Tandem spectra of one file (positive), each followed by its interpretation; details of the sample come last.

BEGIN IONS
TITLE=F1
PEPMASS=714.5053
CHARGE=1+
135.1161 5 C10H15+
239.2379 5 C16H31O+
304.2633 5 C20H34NO+
313.2718 4
573.4882 100 C37H65O4+
574.4906 42
575.4957 12
617.4570 8
END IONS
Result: [M+H]+ of PE 34:3, C39H72NO8P (rule-based lipid annotation). Elutes at 681 s.

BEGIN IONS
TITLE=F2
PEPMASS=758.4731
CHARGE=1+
120.9660 41
121.1000 4
145.9983 6 C2H6NNaO3P+
164.0088 100 C2H8NNaO4P+
182.0191 6 C2H10NNaO5P+
184.0738 74
185.0780 5
437.2073 14
455.2143 5
575.5029 10
595.4725 49 C39H63O4+
596.4753 25
617.4551 83
618.4556 36
619.4650 12
635.4658 7
715.4286 46 C39H65NaO8P+ (loss of C2H5N)
716.4318 16
717.4343 4
758.4729 85 C41H70NNaO8P+ (precursor)
END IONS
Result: Composition C41H70NNaO8P+; not identified further. Likely class: Glycerophospholipids. Elutes at 583 s.

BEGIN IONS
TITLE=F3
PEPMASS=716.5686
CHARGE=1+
252.2694 20 C17H34N+
264.2692 100 C18H34N+
265.2726 21
272.2588 5 C16H34NO2+
282.2794 14 C18H36NO+
506.4946 12 C33H64NO2+
507.4972 4
518.4940 32 C34H64NO2+
519.4978 13
520.5073 8 C34H66NO2+
536.5038 21 C34H66NO3+
537.5081 8
698.5575 9 C40H76NO8+ (loss of H2O)
699.5619 5
END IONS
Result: C40H78NO9+; most likely C40H77NO9 as [M+H]+. No structure assigned. Elutes at 616 s.

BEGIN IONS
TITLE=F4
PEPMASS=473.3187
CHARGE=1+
249.0678 25 C13H14O3P+
305.1303 59 C17H22O3P+
306.1345 10
361.1935 100 C21H30O3P+
362.1952 24
417.2552 23 C25H38O3P+ (loss of C4H8)
418.2603 6
471.3456 18
END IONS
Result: C29H46O3P+; most likely C29H45O3P as [M+H]+. No structure assigned. Likely class: Benzene and substituted derivatives. Elutes at 588 s.
Candidates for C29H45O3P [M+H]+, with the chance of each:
  CC(C)(C)c1ccc(OP(C)(=O)Oc2ccc(C(C)(C)C)cc2C(C)(C)C)c(C(C)(C)C)c1: 25%
  bis(2,4-ditert-butylphenyl) methyl phosphite, COP(Oc1ccc(C(C)(C)C)cc1C(C)(C)C)Oc1ccc(C(C)(C)C)cc1C(C)(C)C: 14%
  Cc1cc(C(C)(C)C)c(OP(O)Oc2ccc(C(C)(C)C)cc2C(C)(C)C)c(C(C)(C)C)c1: 11%
  something else: 50%

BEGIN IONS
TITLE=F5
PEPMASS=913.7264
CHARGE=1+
163.1488 10 C12H19+
177.1630 5 C13H21+
189.1625 6
191.1791 69 C14H23+
192.1820 10
203.1801 31 C15H23+
204.1844 6
205.1962 14
207.1739 5 C14H23O+
221.1903 5 C15H25O+
235.1715 8
247.1685 8 C16H23O2+
249.1856 40 C16H25O2+
250.1874 8
393.3533 15 C29H45+
411.3629 100 C29H47O+
412.3661 33
439.3579 92 C30H47O2+
440.3618 31
441.3704 5 C30H49O2+
457.3678 11 C30H49O3+
458.3745 5
END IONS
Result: Composition C60H97O6+; not identified further. Elutes at 505 s.

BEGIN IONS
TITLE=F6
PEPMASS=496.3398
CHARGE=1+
104.1067 18 C5H14NO+
124.9988 6 C2H6O4P+
184.0736 100 C5H15NO4P+
185.0769 6
313.2742 6 C19H37O3+
335.1898 5
496.3400 19 C24H51NO7P+ (precursor)
END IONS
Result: Level 3: LPC 16:0 | C24H50NO7P | [M+H]+. Elutes at 423 s.

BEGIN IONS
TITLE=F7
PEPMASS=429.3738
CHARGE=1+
135.0811 4 C9H11O+
149.0960 12 C10H13O+
163.1128 21
165.0906 100 C10H13O2+
166.0948 14
175.1117 5 C12H15O+
177.0910 25 C11H13O2+
191.1066 24 C12H15O2+
205.1237 19
219.1383 11 C14H19O2+
233.1559 4
429.3724 20 C29H49O2+ (precursor)
END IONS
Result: Composition C29H49O2+; not identified further. Likely class: Prenol lipids. Elutes at 633 s.

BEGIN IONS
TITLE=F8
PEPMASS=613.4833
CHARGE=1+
95.0854 7 C7H11+
109.1004 9 C8H13+
121.1019 9 C9H13+
123.1158 6
133.1015 9 C10H13+
135.1172 9 C10H15+
147.1185 10
159.1180 7
161.1324 7 C12H17+
163.1481 6 C12H19+
173.1330 8 C13H17+
259.2049 15 C18H27O+
261.2215 16 C18H29O+
333.2405 8
335.2591 46 C21H35O3+
336.2616 9
337.2740 14 C21H37O3+
503.3686 6
539.4460 8 C36H59O3+ (loss of C3H6O2)
595.4714 14 C39H63O4+ (loss of H2O)
596.4828 6
613.4824 100 C39H65O5+ (precursor)
END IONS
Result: C39H65O5+; most likely C39H64O5 as [M+H]+. No structure assigned. Likely class: Glycerolipids. Elutes at 575 s.

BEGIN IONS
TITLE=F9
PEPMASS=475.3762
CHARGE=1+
219.1364 32 C12H20NaO2+
220.1391 4
251.0448 2
363.1751 1
473.3442 2
475.3761 100 C28H52NaO4+ (precursor)
END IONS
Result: C28H52NaO4+; most likely C28H52O4 as [M+Na]+. No structure assigned. Elutes at 630 s.

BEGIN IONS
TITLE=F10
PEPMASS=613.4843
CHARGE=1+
95.0858 6 C7H11+
109.1013 7 C8H13+
121.1010 8 C9H13+
123.1165 5 C9H15+
133.1005 6 C10H13+
135.1162 12 C10H15+
145.1013 5 C11H13+
147.1167 7 C11H15+
149.1318 8 C11H17+
159.1173 6 C12H15+
161.1324 6 C12H17+
173.1310 6
259.2054 10 C18H27O+
261.2215 18 C18H29O+
333.2430 7 C21H33O3+
335.2585 36 C21H35O3+
336.2628 8
337.2737 10 C21H37O3+
521.4367 6 C36H57O2+ (loss of C3H8O3)
595.4720 14 C39H63O4+ (loss of H2O)
596.4764 7
613.4822 100 C39H65O5+ (precursor)
END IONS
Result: C39H65O5+; most likely C39H64O5 as [M+H]+. No structure assigned. Likely class: Glycerolipids. Elutes at 609 s.

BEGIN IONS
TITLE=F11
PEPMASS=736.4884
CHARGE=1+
95.0842 5
120.9654 28
164.0085 61 C2H8NNaO4P+
263.2382 8 C18H31O+
306.2794 8 C20H36NO+
337.2721 6
437.2064 5 C21H35NaO6P+
573.4867 41
574.4876 15
595.4703 45
596.4730 20
599.5040 100
600.5066 29
611.4698 6
693.4483 25 C37H67NaO8P+ (loss of C2H5N)
694.4509 10
736.4879 42 C39H72NNaO8P+ (precursor)
END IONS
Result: C39H72NNaO8P+; most likely C39H72NO8P as [M+Na]+. No structure assigned. Likely class: Glycerophospholipids. Elutes at 657 s.

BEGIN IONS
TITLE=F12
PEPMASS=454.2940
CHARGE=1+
155.0107 5 C3H8O5P+
282.2805 15 C18H36NO+
313.2746 100 C19H37O3+
314.2783 22
END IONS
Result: [M+H]+ of LPE 16:0, C21H44NO7P (rule-based lipid annotation). Elutes at 419 s.

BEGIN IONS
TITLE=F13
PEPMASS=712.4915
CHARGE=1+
121.1005 9 C9H13+
135.1178 6 C10H15+
262.2538 20 C18H32N+
263.2508 4
272.2584 4 C16H34NO2+
280.2640 8 C18H34NO+
282.2764 5
335.2629 7
516.4802 6
534.4890 6 C34H64NO3+
536.5069 37
537.5078 12
554.5132 10 C34H68NO4+
571.4713 100 C37H63O4+
572.4751 39
573.4780 8
END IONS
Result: PE 34:4, C39H70NO8P, [M+H]+; phosphatidylethanolamine by its class-specific fragments. Elutes at 605 s.

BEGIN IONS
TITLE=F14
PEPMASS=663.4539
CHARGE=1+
383.1428 6
439.2039 28 C26H32O4P+
440.2057 8
495.2658 100 C30H40O4P+
496.2705 38
497.2732 6
551.3289 84 C34H48O4P+
552.3316 34
553.3348 5
607.3907 48 C38H56O4P+ (loss of C4H8)
608.3964 21
663.4548 20 C42H64O4P+ (precursor)
END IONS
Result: [M+H]+, C42H63O4P, CC(C)(C)c1ccc(OP(=O)(Oc2ccc(C(C)(C)C)cc2C(C)(C)C)Oc2ccc(C(C)(C)C)cc2C(C)(C)C)c(C(C)(C)C)c1, Tris(2,4-di-tert-butylphenyl)phosphate [level 2]. (Organic acids and derivatives / Organic phosphoric acids and derivatives). Elutes at 708 s.

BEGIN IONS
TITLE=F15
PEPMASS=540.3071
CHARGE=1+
86.0964 9 C5H12N+
95.0856 4 C7H11+
104.1067 9 C5H14NO+
121.1009 5 C9H13+
146.9818 100 C2H5NaO4P+
164.9929 5 C2H7NaO5P+
240.0993 15
335.1974 4 C16H32O5P+
335.2585 77 C21H35O3+
336.2625 19
357.2420 8 C23H33O3+
370.1764 5
481.2331 67 C23H39NaO7P+ (loss of C3H9N)
482.2343 17
540.3082 26 C26H48NNaO7P+ (precursor)
END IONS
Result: C26H48NNaO7P+; most likely C26H48NO7P as [M+Na]+. No structure assigned. Likely class: Glycerophospholipids. Elutes at 386 s.

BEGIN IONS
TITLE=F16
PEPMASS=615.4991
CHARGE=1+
109.1009 6 C8H13+
121.1008 7 C9H13+
123.1164 5 C9H15+
133.1004 6 C10H13+
135.1156 10
137.1316 5 C10H17+
149.1319 8 C11H17+
159.1181 6
163.1490 6 C12H19+
259.2044 8 C18H27O+
261.2218 18 C18H29O+
263.2386 8
335.2592 29 C21H35O3+
336.2618 8
337.2734 31 C21H37O3+
338.2800 9
339.2885 5 C21H39O3+
523.4504 8 C36H59O2+ (loss of C3H8O3)
541.4647 7
597.4861 23 C39H65O4+ (loss of H2O)
598.4927 8 C39H66O4+•
615.4976 100 C39H67O5+ (precursor)
END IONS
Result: Best ion formula, uncertain: C39H67O5+. Elutes at 627 s.

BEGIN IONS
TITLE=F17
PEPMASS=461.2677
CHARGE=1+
81.0692 5 C6H9+
93.0699 6 C7H9+
95.0856 10 C7H11+
98.9841 10 H4O4P+
107.0860 7 C8H11+
109.1002 6 C8H13+
121.1014 8 C9H13+
127.0146 13 C2H8O4P+
133.1007 5 C10H13+
135.1171 8 C10H15+
147.1162 5 C11H15+
149.1318 7 C11H17+
155.0103 8 C3H8O5P+
201.0519 6 C5H14O6P+
261.2225 5 C18H29O+
335.2586 100 C21H35O3+
336.2626 28
END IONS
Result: C23H42O7P+; most likely C23H41O7P as [M+H]+. No structure assigned. Elutes at 425 s.
Candidates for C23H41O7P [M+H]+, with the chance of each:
  CCC=CCC=CCC=CCCCCCCCC(=O)OCC(O)COP(=O)(O)OCC: 44%
  CCC=CCC=CCC=CCCCCCCCC(=O)OC(CO)COP(=O)(O)OCC (in silico): 4%
  something else: 52%

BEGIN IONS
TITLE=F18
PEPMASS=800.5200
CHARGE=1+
86.0965 8 C5H12N+
146.9816 90 C2H5NaO4P+
164.9919 7 C2H7NaO5P+
463.2215 8 C23H37NaO6P+
500.3155 5 C26H47NO6P+
595.4728 31 C39H63O4+
596.4760 14
617.4540 95
618.4583 40
619.4600 9
741.4460 69 C41H67NaO8P+ (loss of C3H9N)
742.4494 33
743.4537 8
800.5193 100 C44H76NNaO8P+ (precursor)
END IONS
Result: C44H76NNaO8P+; most likely C44H76NO8P as [M+Na]+. No structure assigned. Likely class: Glycerophospholipids. Elutes at 594 s.

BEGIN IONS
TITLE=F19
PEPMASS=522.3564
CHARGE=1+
104.1069 18 C5H14NO+
125.0001 6 C2H6O4P+
184.0742 100 C5H15NO4P+
185.0737 7
339.2953 5
504.3418 5
522.3521 21 C26H53NO7P+ (precursor)
END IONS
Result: Level 3: LPC 18:1 | C26H52NO7P | [M+H]+. Elutes at 432 s.

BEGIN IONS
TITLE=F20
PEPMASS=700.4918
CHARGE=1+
121.1004 4 C9H13+
225.2217 4 C15H29O+
252.2689 6 C17H34N+
263.2380 4 C18H31O+
264.2693 34 C18H34N+
265.2740 7
282.2802 4 C18H36NO+
304.2614 4
313.2764 4
518.4958 8
520.5093 4 C34H66NO2+
559.4728 100 C36H63O4+
560.4764 41
561.4796 9
575.5045 55 C37H67O4+
576.5063 16
577.5075 5
END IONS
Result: phosphatidylethanolamine; PE 33:3; C38H70NO8P; [M+H]+. Elutes at 618 s.

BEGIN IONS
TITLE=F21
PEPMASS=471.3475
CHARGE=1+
107.0858 48 C8H11+
109.1014 25 C8H13+
119.0861 35 C9H11+
133.1015 43 C10H13+
135.1170 32 C10H15+
145.1012 36 C11H13+
147.1166 26 C11H15+
159.1175 33 C12H15+
161.1310 30
163.1491 27
173.1341 46
175.1479 36 C13H19+
187.1477 64 C14H19+
189.1640 83 C14H21+
191.1427 27 C13H19O+
191.1803 25 C14H23+
201.1641 100 C15H21+
203.1795 51 C15H23+
213.1648 26
215.1796 35 C16H23+
219.1740 28 C15H23O+
407.3320 54 C29H43O+ (loss of CH2O2 + H2O)
END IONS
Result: C30H47O4+; most likely C30H46O4 as [M+H]+. No structure assigned. Likely class: Prenol lipids. Elutes at 375 s.
Candidates, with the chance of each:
  CC1(C)CCC2(C(=O)O)CCC3(C)C(=CCC4C5(C)CCC(=O)C(C)(CO)C5CCC43C)C2C1 as [M+H]+: 6%
  C=C(C)C1CCC2(C(=O)O)CCC3(C)C(CCC4C5(C)CCC(=O)C(C)(C)C5C(O)CC43C)C12 as [M+H]+: 6%
  Asiatic Acid, CC1CCC2(C(=O)O)CCC3(C)C(=CCC4C5(C)CC(O)C(O)C(C)(CO)C5CCC43C)C2C1C as [M+H-H2O]+: 3%
  something else: 85%

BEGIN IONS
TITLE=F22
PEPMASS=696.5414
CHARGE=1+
250.2531 10 C17H32N+
262.2534 100 C18H32N+
263.2564 20
272.2569 4
280.2644 12 C18H34NO+
504.4797 6 C33H62NO2+
516.4796 19 C34H62NO2+
517.4816 9
518.4934 9 C34H64NO2+
534.4894 7 C34H64NO3+
575.5043 4 C37H67O4+
696.5435 9 C40H74NO8+ (precursor)
END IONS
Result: C40H74NO8+; most likely C40H73NO8 as [M+H]+. No structure assigned. Likely class: Sphingolipids. Elutes at 596 s.

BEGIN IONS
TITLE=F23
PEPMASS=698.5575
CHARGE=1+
250.2535 7 C17H32N+
262.2531 100 C18H32N+
263.2560 22
280.2644 16 C18H34NO+
281.2660 4
500.4841 8 C34H62NO+
518.4925 22 C34H64NO2+
519.4970 9
575.5036 22 C37H67O4+
576.5078 4
680.5463 9 C40H74NO7+ (loss of H2O)
681.5535 4
END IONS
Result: C40H76NO8+; most likely C40H75NO8 as [M+H]+. No structure assigned. Likely class: Sphingolipids. Elutes at 606 s.

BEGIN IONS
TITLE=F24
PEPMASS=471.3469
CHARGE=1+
119.0856 31 C9H11+
121.1005 41 C9H13+
133.1008 42 C10H13+
135.1180 32
147.1173 36 C11H15+
149.1337 33
159.1178 32
161.1318 30 C12H17+
163.1467 32
175.1488 100 C13H19+
177.1644 36 C13H21+
187.1487 70 C14H19+
189.1636 75 C14H21+
191.1797 29 C14H23+
201.1641 95 C15H21+
203.1797 67 C15H23+
213.1632 34 C16H21+
215.1809 58
219.1749 46 C15H23O+
221.1560 29
407.3330 55
425.3405 58 C29H45O2+ (loss of CH2O2)
END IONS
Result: Composition C30H47O4+; not identified further. Likely class: Prenol lipids. Elutes at 473 s.

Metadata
Source given for the study: food metagenome
Acquired on: maXis
Setting: solid material, frozen
Method: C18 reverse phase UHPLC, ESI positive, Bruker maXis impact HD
Food category: food_source_plant
Extract: ethanol-water (19:1)
Material: Peach_raw
Dataset: GFOP - Food - Beverage - Data set 1
Repository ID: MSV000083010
